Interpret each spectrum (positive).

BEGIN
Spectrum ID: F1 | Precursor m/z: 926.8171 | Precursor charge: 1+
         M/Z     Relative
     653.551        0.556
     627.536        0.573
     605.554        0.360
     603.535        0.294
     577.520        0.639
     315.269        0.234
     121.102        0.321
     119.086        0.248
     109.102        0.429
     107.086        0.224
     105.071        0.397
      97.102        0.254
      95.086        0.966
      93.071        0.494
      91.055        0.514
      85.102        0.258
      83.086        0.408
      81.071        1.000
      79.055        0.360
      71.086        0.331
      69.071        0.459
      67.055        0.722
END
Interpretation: Lipid: TG 56:5 (C59H104O6, [M+NH4]+). Observed at 16.7 min.
Annotated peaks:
m/z 67.055 C5H7+
m/z 69.071 C5H9+
m/z 71.086 C5H11+
m/z 79.055 C6H7+
m/z 81.071 C6H9+
m/z 83.086 C6H11+
m/z 85.102 C6H13+
m/z 91.055 C7H7+
m/z 93.071 C7H9+
m/z 95.086 C7H11+
m/z 97.102 C7H13+
m/z 105.071 C8H9+
m/z 107.086 C8H11+
m/z 109.102 C8H13+
m/z 119.086 C9H11+
m/z 121.102 C9H13+
m/z 315.269 C22H35O+
m/z 577.520 C37H69O4+
m/z 603.535 C39H71O4+
m/z 605.554 C39H73O4+
m/z 627.536 C41H71O4+
m/z 653.551 C43H73O4+

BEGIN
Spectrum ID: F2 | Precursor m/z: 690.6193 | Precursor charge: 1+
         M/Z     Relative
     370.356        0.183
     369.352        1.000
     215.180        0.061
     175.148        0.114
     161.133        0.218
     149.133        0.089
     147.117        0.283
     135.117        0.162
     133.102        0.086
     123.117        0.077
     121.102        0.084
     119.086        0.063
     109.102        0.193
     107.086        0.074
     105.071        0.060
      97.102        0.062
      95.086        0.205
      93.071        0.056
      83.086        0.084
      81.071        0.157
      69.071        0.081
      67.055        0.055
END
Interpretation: Level 3: CE 20:4 | C47H76O2 | [M+NH4]+. Double-bond position and branching are not determined. Observed at 16.7 min.
Annotated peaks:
m/z 67.055 C5H7+
m/z 69.071 C5H9+
m/z 81.071 C6H9+
m/z 83.086 C6H11+
m/z 93.071 C7H9+
m/z 95.086 C7H11+
m/z 97.102 C7H13+
m/z 105.071 C8H9+
m/z 107.086 C8H11+
m/z 109.102 C8H13+
m/z 119.086 C9H11+
m/z 121.102 C9H13+
m/z 123.117 C9H15+
m/z 133.102 C10H13+
m/z 135.117 C10H15+
m/z 147.117 C11H15+
m/z 149.133 C11H17+
m/z 161.133 C12H17+
m/z 175.148 C13H19+
m/z 215.180 C16H23+
m/z 369.352 C27H45+

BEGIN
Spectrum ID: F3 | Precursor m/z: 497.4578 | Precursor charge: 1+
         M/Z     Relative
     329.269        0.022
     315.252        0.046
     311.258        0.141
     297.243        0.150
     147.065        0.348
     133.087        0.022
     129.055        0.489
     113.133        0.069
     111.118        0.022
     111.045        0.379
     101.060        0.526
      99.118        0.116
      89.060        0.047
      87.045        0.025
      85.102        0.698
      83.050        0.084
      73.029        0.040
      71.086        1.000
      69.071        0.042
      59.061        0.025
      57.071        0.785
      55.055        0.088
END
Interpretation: Ion formula C31H61O4+; adduct and structure open. Likely class: Fatty Acyls. Observed at 16.7 min.
Annotated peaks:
m/z 55.055 C4H7+
m/z 57.071 C4H9+
m/z 69.071 C5H9+
m/z 71.086 C5H11+
m/z 83.050 C5H7O+
m/z 85.102 C6H13+
m/z 99.118 C7H15+
m/z 101.060 C5H9O2+
m/z 111.045 C6H7O2+
m/z 113.133 C8H17+
m/z 129.055 C6H9O3+
m/z 147.065 C6H11O4+
m/z 297.243 C18H33O3+
m/z 311.258 C19H35O3+ (C12H26O lost)

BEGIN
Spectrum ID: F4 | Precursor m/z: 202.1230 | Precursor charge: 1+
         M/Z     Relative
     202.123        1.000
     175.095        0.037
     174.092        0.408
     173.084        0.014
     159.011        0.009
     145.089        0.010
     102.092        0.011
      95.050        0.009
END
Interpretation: Ion C13H16NO+, likely [M+H]+ of C13H15NO; structure open. Likely class: Quinolines and derivatives. Observed at 16.7 min.
Annotated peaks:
m/z 174.092 C11H12NO+ (C2H4 lost)
m/z 202.123 precursor
Chance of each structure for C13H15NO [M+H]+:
0.45 6-ethoxy-2,4-dimethylquinoline, CCOc1ccc2nc(C)cc(C)c2c1
0.55 other

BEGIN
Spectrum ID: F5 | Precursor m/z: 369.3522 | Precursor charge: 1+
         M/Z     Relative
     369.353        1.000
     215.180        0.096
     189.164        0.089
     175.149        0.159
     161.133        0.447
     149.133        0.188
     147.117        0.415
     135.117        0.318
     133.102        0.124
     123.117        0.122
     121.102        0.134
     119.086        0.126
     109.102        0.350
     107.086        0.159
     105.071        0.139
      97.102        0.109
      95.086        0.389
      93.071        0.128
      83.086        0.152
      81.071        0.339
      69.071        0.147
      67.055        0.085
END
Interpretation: Ion formula C27H45+; adduct and structure open. Likely class: Steroids and steroid derivatives. May be an in-source fragment. Observed at 16.7 min.
Annotated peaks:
m/z 67.055 C5H7+
m/z 69.071 C5H9+
m/z 81.071 C6H9+
m/z 83.086 C6H11+
m/z 93.071 C7H9+
m/z 95.086 C7H11+
m/z 97.102 C7H13+
m/z 105.071 C8H9+
m/z 107.086 C8H11+
m/z 109.102 C8H13+
m/z 119.086 C9H11+
m/z 121.102 C9H13+
m/z 123.117 C9H15+
m/z 133.102 C10H13+
m/z 135.117 C10H15+
m/z 147.117 C11H15+
m/z 149.133 C11H17+
m/z 161.133 C12H17+
m/z 175.149 C13H19+ (C14H26 lost)
m/z 189.164 C14H21+ (C13H24 lost)
m/z 215.180 C16H23+ (C11H22 lost)
m/z 369.353 precursor

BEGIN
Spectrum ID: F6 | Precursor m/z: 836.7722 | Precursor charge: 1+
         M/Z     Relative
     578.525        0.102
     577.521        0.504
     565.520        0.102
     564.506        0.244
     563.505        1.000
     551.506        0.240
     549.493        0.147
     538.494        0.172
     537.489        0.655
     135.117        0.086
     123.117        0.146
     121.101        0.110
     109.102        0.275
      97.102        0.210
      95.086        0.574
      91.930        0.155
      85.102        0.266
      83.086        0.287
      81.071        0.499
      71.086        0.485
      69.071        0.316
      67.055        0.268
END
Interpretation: Ion formula C52H102NO6+; adduct and structure open. Likely class: Glycerolipids. Observed at 16.7 min.
Annotated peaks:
m/z 67.055 C5H7+
m/z 69.071 C5H9+
m/z 71.086 C5H11+
m/z 81.071 C6H9+
m/z 83.086 C6H11+
m/z 85.102 C6H13+
m/z 95.086 C7H11+
m/z 97.102 C7H13+
m/z 109.102 C8H13+
m/z 121.101 C9H13+
m/z 123.117 C9H15+
m/z 135.117 C10H15+
m/z 537.489 C34H65O4+
m/z 549.493 C35H65O4+
m/z 551.506 C35H67O4+
m/z 563.505 C36H67O4+
m/z 565.520 C36H69O4+
m/z 577.521 C37H69O4+

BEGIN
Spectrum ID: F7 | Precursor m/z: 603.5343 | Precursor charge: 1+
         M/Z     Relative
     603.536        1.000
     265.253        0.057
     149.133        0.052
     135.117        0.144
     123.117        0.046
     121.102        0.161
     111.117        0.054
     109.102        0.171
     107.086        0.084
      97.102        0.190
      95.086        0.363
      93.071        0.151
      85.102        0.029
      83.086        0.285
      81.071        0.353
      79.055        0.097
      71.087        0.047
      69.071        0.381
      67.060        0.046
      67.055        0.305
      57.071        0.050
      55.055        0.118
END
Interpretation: Ion C39H71O4+, likely [M+H-H2O]+ of C39H72O5; structure open. Likely class: Glycerolipids. Observed at 16.7 min.
Annotated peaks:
m/z 55.055 C4H7+
m/z 57.071 C4H9+
m/z 67.055 C5H7+
m/z 69.071 C5H9+
m/z 71.087 C5H11+
m/z 79.055 C6H7+
m/z 81.071 C6H9+
m/z 83.086 C6H11+
m/z 85.102 C6H13+
m/z 93.071 C7H9+
m/z 95.086 C7H11+
m/z 97.102 C7H13+
m/z 107.086 C8H11+
m/z 109.102 C8H13+
m/z 111.117 C8H15+
m/z 121.102 C9H13+
m/z 123.117 C9H15+
m/z 135.117 C10H15+
m/z 149.133 C11H17+
m/z 265.253 C18H33O+
m/z 603.536 precursor

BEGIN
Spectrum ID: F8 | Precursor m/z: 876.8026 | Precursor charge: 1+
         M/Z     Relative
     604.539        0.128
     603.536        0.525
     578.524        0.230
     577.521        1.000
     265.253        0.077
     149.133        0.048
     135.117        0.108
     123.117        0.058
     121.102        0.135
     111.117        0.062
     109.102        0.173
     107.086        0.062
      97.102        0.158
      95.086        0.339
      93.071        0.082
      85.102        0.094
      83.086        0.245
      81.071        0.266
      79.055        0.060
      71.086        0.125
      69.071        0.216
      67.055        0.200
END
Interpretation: [M+NH4]+ of TG 52:2, C55H102O6 (rule-based lipid annotation). Sum composition; the individual chains are not resolved. Observed at 16.7 min.
Annotated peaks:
m/z 67.055 C5H7+
m/z 69.071 C5H9+
m/z 71.086 C5H11+
m/z 79.055 C6H7+
m/z 81.071 C6H9+
m/z 83.086 C6H11+
m/z 85.102 C6H13+
m/z 93.071 C7H9+
m/z 95.086 C7H11+
m/z 97.102 C7H13+
m/z 107.086 C8H11+
m/z 109.102 C8H13+
m/z 111.117 C8H15+
m/z 121.102 C9H13+
m/z 123.117 C9H15+
m/z 135.117 C10H15+
m/z 149.133 C11H17+
m/z 265.253 C18H33O+
m/z 577.521 C37H69O4+
m/z 603.536 C39H71O4+

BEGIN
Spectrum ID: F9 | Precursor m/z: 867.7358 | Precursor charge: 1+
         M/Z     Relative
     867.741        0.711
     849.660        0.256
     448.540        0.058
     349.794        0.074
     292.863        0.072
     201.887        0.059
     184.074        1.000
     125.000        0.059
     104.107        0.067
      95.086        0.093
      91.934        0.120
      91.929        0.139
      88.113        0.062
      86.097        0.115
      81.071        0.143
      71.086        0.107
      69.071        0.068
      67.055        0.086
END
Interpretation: Level 3: SM 46:3;O2 | C51H99N2O6P | [M+H]+. Only the total of carbons and double bonds is known. Observed at 16.7 min.
Annotated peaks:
m/z 67.055 C5H7+
m/z 69.071 C5H9+
m/z 71.086 C5H11+
m/z 81.071 C6H9+
m/z 86.097 C5H12N+
m/z 88.113 C5H14N+
m/z 95.086 C7H11+
m/z 104.107 C5H14NO+
m/z 867.741 precursor

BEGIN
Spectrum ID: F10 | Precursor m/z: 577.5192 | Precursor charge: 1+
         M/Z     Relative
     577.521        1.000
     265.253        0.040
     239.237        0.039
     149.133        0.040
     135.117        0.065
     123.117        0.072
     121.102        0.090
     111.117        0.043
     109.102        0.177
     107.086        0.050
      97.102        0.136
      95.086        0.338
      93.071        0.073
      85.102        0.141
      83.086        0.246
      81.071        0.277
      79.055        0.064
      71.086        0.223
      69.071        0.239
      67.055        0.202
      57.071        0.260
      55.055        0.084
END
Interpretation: Ion formula C37H69O4+; adduct and structure open. Likely class: Glycerolipids. Observed at 16.8 min.
Annotated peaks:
m/z 55.055 C4H7+
m/z 57.071 C4H9+
m/z 67.055 C5H7+
m/z 69.071 C5H9+
m/z 71.086 C5H11+
m/z 79.055 C6H7+
m/z 81.071 C6H9+
m/z 83.086 C6H11+
m/z 85.102 C6H13+
m/z 93.071 C7H9+
m/z 95.086 C7H11+
m/z 97.102 C7H13+
m/z 107.086 C8H11+
m/z 109.102 C8H13+
m/z 111.117 C8H15+
m/z 121.102 C9H13+
m/z 123.117 C9H15+
m/z 135.117 C10H15+
m/z 149.133 C11H17+
m/z 239.237 C16H31O+
m/z 265.253 C18H33O+
m/z 577.521 precursor

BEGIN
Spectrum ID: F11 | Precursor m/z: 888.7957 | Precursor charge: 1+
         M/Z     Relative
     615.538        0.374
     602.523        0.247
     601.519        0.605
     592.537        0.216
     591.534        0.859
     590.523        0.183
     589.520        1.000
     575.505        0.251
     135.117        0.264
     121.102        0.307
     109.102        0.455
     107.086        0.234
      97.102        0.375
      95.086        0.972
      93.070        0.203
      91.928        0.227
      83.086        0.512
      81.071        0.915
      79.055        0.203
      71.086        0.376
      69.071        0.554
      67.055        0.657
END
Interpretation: Ion C56H106NO6+, likely [M+NH4]+ of C56H102O6; structure open. Likely class: Glycerolipids. Observed at 16.8 min.
Annotated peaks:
m/z 67.055 C5H7+
m/z 69.071 C5H9+
m/z 71.086 C5H11+
m/z 79.055 C6H7+
m/z 81.071 C6H9+
m/z 83.086 C6H11+
m/z 93.070 C7H9+
m/z 95.086 C7H11+
m/z 97.102 C7H13+
m/z 107.086 C8H11+
m/z 109.102 C8H13+
m/z 121.102 C9H13+
m/z 135.117 C10H15+
m/z 575.505 C37H67O4+
m/z 589.520 C38H69O4+
m/z 591.534 C38H71O4+
m/z 601.519 C39H69O4+
m/z 615.538 C40H71O4+

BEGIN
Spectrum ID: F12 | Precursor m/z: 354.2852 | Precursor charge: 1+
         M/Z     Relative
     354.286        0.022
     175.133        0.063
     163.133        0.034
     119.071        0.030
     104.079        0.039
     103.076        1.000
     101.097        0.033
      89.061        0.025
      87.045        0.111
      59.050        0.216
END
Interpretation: Ion C17H40NO6+, likely [M+NH4]+ of C17H36O6; structure open. Likely class: Organooxygen compounds. Observed at 16.8 min.
Annotated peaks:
m/z 59.050 C3H7O+
m/z 87.045 C4H7O2+
m/z 103.076 C5H11O2+
m/z 175.133 C9H19O3+ (C8H21NO3 lost)
m/z 354.286 precursor
Chance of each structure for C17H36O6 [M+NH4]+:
0.42 CCCCOCCOCCOCOCCOCCOCCCC
0.58 other

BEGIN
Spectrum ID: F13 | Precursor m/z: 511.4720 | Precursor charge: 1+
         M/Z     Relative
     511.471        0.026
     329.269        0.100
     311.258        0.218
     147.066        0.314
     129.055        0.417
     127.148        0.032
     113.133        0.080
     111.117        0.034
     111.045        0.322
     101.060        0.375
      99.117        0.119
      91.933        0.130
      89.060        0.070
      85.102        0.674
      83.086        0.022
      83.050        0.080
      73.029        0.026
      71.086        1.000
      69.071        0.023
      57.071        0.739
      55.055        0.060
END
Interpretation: Ion formula C32H63O4+; adduct and structure open. Likely class: Fatty Acyls. Observed at 16.8 min.
Annotated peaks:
m/z 55.055 C4H7+
m/z 57.071 C4H9+
m/z 71.086 C5H11+
m/z 83.050 C5H7O+
m/z 85.102 C6H13+
m/z 99.117 C7H15+
m/z 101.060 C5H9O2+
m/z 111.045 C6H7O2+
m/z 113.133 C8H17+
m/z 129.055 C6H9O3+
m/z 147.066 C6H11O4+
m/z 311.258 C19H35O3+
m/z 329.269 C19H37O4+ (C13H26 lost)
m/z 511.471 precursor

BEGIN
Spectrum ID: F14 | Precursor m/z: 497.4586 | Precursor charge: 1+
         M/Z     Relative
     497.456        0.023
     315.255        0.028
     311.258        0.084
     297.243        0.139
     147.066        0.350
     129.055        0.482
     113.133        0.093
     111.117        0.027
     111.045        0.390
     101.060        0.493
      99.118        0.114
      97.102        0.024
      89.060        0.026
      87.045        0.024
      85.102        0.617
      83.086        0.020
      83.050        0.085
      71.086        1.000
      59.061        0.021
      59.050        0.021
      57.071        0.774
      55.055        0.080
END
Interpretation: Ion formula C31H61O4+; adduct and structure open. Likely class: Fatty Acyls. Observed at 16.8 min.
Annotated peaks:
m/z 55.055 C4H7+
m/z 57.071 C4H9+
m/z 71.086 C5H11+
m/z 83.050 C5H7O+
m/z 85.102 C6H13+
m/z 99.118 C7H15+
m/z 101.060 C5H9O2+
m/z 111.045 C6H7O2+
m/z 113.133 C8H17+
m/z 129.055 C6H9O3+
m/z 147.066 C6H11O4+
m/z 297.243 C18H33O3+
m/z 311.258 C19H35O3+ (C12H26O lost)
m/z 497.456 precursor

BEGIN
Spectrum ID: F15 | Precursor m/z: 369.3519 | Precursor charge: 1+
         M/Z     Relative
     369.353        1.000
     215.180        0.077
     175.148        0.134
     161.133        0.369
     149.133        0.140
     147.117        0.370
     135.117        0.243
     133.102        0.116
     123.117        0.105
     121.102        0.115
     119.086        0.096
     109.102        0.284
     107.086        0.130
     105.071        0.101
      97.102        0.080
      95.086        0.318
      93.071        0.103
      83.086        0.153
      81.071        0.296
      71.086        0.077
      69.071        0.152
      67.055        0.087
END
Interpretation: Ion formula C27H45+; adduct and structure open. Likely class: Steroids and steroid derivatives. May be an in-source fragment. Observed at 16.8 min.
Annotated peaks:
m/z 67.055 C5H7+
m/z 69.071 C5H9+
m/z 71.086 C5H11+
m/z 81.071 C6H9+
m/z 83.086 C6H11+
m/z 93.071 C7H9+
m/z 95.086 C7H11+
m/z 97.102 C7H13+
m/z 105.071 C8H9+
m/z 107.086 C8H11+
m/z 109.102 C8H13+
m/z 119.086 C9H11+
m/z 121.102 C9H13+
m/z 123.117 C9H15+
m/z 133.102 C10H13+
m/z 135.117 C10H15+
m/z 147.117 C11H15+
m/z 149.133 C11H17+
m/z 161.133 C12H17+
m/z 175.148 C13H19+ (C14H26 lost)
m/z 215.180 C16H23+ (C11H22 lost)
m/z 369.353 precursor

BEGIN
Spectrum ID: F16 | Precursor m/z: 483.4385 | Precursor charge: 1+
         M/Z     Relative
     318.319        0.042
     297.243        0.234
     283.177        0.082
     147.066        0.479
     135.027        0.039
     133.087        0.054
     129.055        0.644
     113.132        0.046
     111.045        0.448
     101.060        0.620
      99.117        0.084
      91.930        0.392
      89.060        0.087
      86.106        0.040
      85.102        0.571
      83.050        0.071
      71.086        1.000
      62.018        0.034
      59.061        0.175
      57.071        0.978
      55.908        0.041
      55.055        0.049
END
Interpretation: Ion C30H59O4+, likely [M+H]+ of C30H58O4; structure open. Likely class: Fatty Acyls. Observed at 16.9 min.
Annotated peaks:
m/z 55.055 C4H7+
m/z 57.071 C4H9+
m/z 71.086 C5H11+
m/z 83.050 C5H7O+
m/z 85.102 C6H13+
m/z 99.117 C7H15+
m/z 101.060 C5H9O2+
m/z 111.045 C6H7O2+
m/z 113.132 C8H17+
m/z 129.055 C6H9O3+
m/z 147.066 C6H11O4+
m/z 297.243 C18H33O3+ (C12H26O lost)
Chance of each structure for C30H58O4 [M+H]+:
0.24 bis(10-methylundecyl) hexanedioate, CC(C)CCCCCCCCCOC(=O)CCCCC(=O)OCCCCCCCCCC(C)C
0.09 didodecyl hexanedioate, CCCCCCCCCCCCOC(=O)CCCCC(=O)OCCCCCCCCCCCC
0.05 bis(2-ethyldecyl) hexanedioate, CCCCCCCCC(CC)COC(=O)CCCCC(=O)OCC(CC)CCCCCCCC
0.04 bis(2-butyloctyl) hexanedioate, CCCCCCC(CCCC)COC(=O)CCCCC(=O)OCC(CCCC)CCCCCC
0.58 other

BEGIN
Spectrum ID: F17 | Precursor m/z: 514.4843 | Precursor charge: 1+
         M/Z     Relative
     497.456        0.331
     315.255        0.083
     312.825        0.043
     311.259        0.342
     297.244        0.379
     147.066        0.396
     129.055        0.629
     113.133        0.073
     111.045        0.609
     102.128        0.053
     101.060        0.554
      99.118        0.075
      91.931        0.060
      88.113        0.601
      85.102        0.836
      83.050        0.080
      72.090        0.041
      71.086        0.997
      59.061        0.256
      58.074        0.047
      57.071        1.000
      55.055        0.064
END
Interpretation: Ion formula C31H64NO4+; adduct and structure open. Likely class: Fatty Acyls. Observed at 16.9 min.
Annotated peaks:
m/z 55.055 C4H7+
m/z 57.071 C4H9+
m/z 71.086 C5H11+
m/z 83.050 C5H7O+
m/z 85.102 C6H13+
m/z 99.118 C7H15+
m/z 101.060 C5H9O2+
m/z 111.045 C6H7O2+
m/z 113.133 C8H17+
m/z 129.055 C6H9O3+
m/z 147.066 C6H11O4+
m/z 315.255 C18H35O4+ (C13H29N lost)
m/z 497.456 C31H61O4+ (NH3 lost)

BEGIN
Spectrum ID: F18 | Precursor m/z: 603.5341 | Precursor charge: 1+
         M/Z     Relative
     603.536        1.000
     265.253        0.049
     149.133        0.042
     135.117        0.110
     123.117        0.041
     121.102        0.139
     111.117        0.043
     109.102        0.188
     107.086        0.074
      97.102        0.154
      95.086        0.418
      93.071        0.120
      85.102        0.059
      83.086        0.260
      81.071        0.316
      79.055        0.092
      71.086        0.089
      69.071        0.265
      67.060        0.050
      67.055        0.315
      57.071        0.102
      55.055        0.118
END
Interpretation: Ion C39H71O4+, likely [M+H-H2O]+ of C39H72O5; structure open. Likely class: Glycerolipids. Observed at 16.9 min.
Annotated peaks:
m/z 55.055 C4H7+
m/z 57.071 C4H9+
m/z 67.055 C5H7+
m/z 69.071 C5H9+
m/z 71.086 C5H11+
m/z 79.055 C6H7+
m/z 81.071 C6H9+
m/z 83.086 C6H11+
m/z 85.102 C6H13+
m/z 93.071 C7H9+
m/z 95.086 C7H11+
m/z 97.102 C7H13+
m/z 107.086 C8H11+
m/z 109.102 C8H13+
m/z 111.117 C8H15+
m/z 121.102 C9H13+
m/z 123.117 C9H15+
m/z 135.117 C10H15+
m/z 149.133 C11H17+
m/z 265.253 C18H33O+
m/z 603.536 precursor

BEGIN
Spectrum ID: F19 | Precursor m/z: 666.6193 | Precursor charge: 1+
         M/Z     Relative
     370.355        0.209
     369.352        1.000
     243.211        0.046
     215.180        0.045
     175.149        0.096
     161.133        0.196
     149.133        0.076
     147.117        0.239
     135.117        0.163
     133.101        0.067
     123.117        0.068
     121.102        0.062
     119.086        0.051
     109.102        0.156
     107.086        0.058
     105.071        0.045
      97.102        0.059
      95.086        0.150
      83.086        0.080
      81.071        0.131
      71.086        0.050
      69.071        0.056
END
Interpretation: Lipid: CE 18:2 (C45H76O2, [M+NH4]+). The chain is known only by its carbons and double bonds. Observed at 16.9 min.
Annotated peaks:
m/z 69.071 C5H9+
m/z 71.086 C5H11+
m/z 81.071 C6H9+
m/z 83.086 C6H11+
m/z 95.086 C7H11+
m/z 97.102 C7H13+
m/z 105.071 C8H9+
m/z 107.086 C8H11+
m/z 109.102 C8H13+
m/z 119.086 C9H11+
m/z 121.102 C9H13+
m/z 123.117 C9H15+
m/z 133.101 C10H13+
m/z 135.117 C10H15+
m/z 147.117 C11H15+
m/z 149.133 C11H17+
m/z 161.133 C12H17+
m/z 175.149 C13H19+
m/z 215.180 C16H23+
m/z 243.211 C18H27+
m/z 369.352 C27H45+

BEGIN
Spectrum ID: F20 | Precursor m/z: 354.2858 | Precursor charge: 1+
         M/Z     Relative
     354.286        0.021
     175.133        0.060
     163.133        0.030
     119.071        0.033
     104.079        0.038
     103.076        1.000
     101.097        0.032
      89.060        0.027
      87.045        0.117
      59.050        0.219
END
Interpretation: Ion C17H40NO6+, likely [M+NH4]+ of C17H36O6; structure open. Likely class: Organooxygen compounds. Observed at 16.9 min.
Annotated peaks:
m/z 59.050 C3H7O+
m/z 87.045 C4H7O2+
m/z 103.076 C5H11O2+
m/z 175.133 C9H19O3+ (C8H21NO3 lost)
m/z 354.286 precursor
Chance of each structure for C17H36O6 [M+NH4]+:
0.42 CCCCOCCOCCOCOCCOCCOCCCC
0.58 other

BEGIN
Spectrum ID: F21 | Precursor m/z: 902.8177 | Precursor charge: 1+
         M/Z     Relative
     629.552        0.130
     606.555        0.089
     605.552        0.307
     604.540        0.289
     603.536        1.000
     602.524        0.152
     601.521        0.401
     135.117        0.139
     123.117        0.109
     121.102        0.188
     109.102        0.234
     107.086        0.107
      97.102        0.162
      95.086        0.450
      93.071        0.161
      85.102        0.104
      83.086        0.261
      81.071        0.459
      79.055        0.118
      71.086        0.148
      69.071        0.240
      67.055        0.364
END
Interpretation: triacylglycerol; TG 54:3; C57H104O6; [M+NH4]+. Observed at 16.9 min.
Annotated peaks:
m/z 67.055 C5H7+
m/z 69.071 C5H9+
m/z 71.086 C5H11+
m/z 79.055 C6H7+
m/z 81.071 C6H9+
m/z 83.086 C6H11+
m/z 85.102 C6H13+
m/z 93.071 C7H9+
m/z 95.086 C7H11+
m/z 97.102 C7H13+
m/z 107.086 C8H11+
m/z 109.102 C8H13+
m/z 121.102 C9H13+
m/z 123.117 C9H15+
m/z 135.117 C10H15+
m/z 601.521 C39H69O4+
m/z 603.536 C39H71O4+
m/z 605.552 C39H73O4+
m/z 629.552 C41H73O4+

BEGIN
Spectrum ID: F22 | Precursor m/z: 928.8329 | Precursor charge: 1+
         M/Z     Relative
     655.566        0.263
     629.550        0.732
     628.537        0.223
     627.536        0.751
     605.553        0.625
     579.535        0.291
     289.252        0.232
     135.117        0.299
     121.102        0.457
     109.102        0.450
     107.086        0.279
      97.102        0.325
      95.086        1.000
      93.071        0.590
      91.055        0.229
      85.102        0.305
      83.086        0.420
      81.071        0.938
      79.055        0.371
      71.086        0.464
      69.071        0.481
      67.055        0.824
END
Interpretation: Ion formula C59H110NO6+; adduct and structure open. Likely class: Glycerolipids. Observed at 17.0 min.
Annotated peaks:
m/z 67.055 C5H7+
m/z 69.071 C5H9+
m/z 71.086 C5H11+
m/z 79.055 C6H7+
m/z 81.071 C6H9+
m/z 83.086 C6H11+
m/z 85.102 C6H13+
m/z 91.055 C7H7+
m/z 93.071 C7H9+
m/z 95.086 C7H11+
m/z 97.102 C7H13+
m/z 107.086 C8H11+
m/z 109.102 C8H13+
m/z 121.102 C9H13+
m/z 135.117 C10H15+
m/z 289.252 C20H33O+
m/z 579.535 C37H71O4+
m/z 605.553 C39H73O4+
m/z 627.536 C41H71O4+
m/z 629.550 C41H73O4+
m/z 655.566 C43H75O4+

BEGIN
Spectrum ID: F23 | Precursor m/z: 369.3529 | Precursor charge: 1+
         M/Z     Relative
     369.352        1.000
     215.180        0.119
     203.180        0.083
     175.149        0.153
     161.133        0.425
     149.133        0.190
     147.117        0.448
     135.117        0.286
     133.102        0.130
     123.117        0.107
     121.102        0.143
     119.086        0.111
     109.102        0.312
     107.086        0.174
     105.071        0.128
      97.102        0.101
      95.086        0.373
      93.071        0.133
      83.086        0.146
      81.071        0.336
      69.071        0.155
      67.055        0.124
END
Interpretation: Ion formula C27H45+; adduct and structure open. Likely class: Steroids and steroid derivatives. May be an in-source fragment. Observed at 17.0 min.
Annotated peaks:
m/z 67.055 C5H7+
m/z 69.071 C5H9+
m/z 81.071 C6H9+
m/z 83.086 C6H11+
m/z 93.071 C7H9+
m/z 95.086 C7H11+
m/z 97.102 C7H13+
m/z 105.071 C8H9+
m/z 107.086 C8H11+
m/z 109.102 C8H13+
m/z 119.086 C9H11+
m/z 121.102 C9H13+
m/z 123.117 C9H15+
m/z 133.102 C10H13+
m/z 135.117 C10H15+
m/z 147.117 C11H15+
m/z 149.133 C11H17+
m/z 161.133 C12H17+
m/z 175.149 C13H19+ (C14H26 lost)
m/z 203.180 C15H23+ (C12H22 lost)
m/z 215.180 C16H23+ (C11H22 lost)
m/z 369.352 precursor

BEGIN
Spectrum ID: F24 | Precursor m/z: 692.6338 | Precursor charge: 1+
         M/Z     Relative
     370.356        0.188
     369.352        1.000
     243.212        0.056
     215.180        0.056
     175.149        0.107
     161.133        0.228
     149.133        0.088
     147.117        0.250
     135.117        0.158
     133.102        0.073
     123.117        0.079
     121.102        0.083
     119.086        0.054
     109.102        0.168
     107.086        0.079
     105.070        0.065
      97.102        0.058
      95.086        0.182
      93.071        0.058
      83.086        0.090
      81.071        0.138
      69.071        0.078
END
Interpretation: CE 20:3, C47H78O2, [M+NH4]+; cholesteryl ester by its class-specific fragments. Observed at 17.0 min.
Annotated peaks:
m/z 69.071 C5H9+
m/z 81.071 C6H9+
m/z 83.086 C6H11+
m/z 93.071 C7H9+
m/z 95.086 C7H11+
m/z 97.102 C7H13+
m/z 105.070 C8H9+
m/z 107.086 C8H11+
m/z 109.102 C8H13+
m/z 119.086 C9H11+
m/z 121.102 C9H13+
m/z 123.117 C9H15+
m/z 133.102 C10H13+
m/z 135.117 C10H15+
m/z 147.117 C11H15+
m/z 149.133 C11H17+
m/z 161.133 C12H17+
m/z 175.149 C13H19+
m/z 215.180 C16H23+
m/z 243.212 C18H27+
m/z 369.352 C27H45+

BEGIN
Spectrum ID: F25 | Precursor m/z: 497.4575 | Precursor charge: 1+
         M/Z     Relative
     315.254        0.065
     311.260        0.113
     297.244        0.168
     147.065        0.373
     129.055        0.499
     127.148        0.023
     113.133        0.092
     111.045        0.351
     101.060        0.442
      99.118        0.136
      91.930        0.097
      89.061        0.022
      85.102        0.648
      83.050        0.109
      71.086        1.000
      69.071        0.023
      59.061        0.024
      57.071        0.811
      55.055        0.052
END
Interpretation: Ion formula C31H61O4+; adduct and structure open. Likely class: Fatty Acyls. Observed at 17.0 min.
Annotated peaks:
m/z 55.055 C4H7+
m/z 57.071 C4H9+
m/z 71.086 C5H11+
m/z 83.050 C5H7O+
m/z 85.102 C6H13+
m/z 99.118 C7H15+
m/z 101.060 C5H9O2+
m/z 111.045 C6H7O2+
m/z 113.133 C8H17+
m/z 129.055 C6H9O3+
m/z 147.065 C6H11O4+
m/z 297.244 C18H33O3+
m/z 311.260 C19H35O3+ (C12H26O lost)
m/z 315.254 C18H35O4+ (C13H26 lost)

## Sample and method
Organism: Homo sapiens
MS platform: Q-Exactive
Preparation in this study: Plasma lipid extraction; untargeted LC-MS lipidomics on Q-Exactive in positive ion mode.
Material: plasma
Clinical group: normal control
Method: positive mode LC-MS, Q-Exactive
Title: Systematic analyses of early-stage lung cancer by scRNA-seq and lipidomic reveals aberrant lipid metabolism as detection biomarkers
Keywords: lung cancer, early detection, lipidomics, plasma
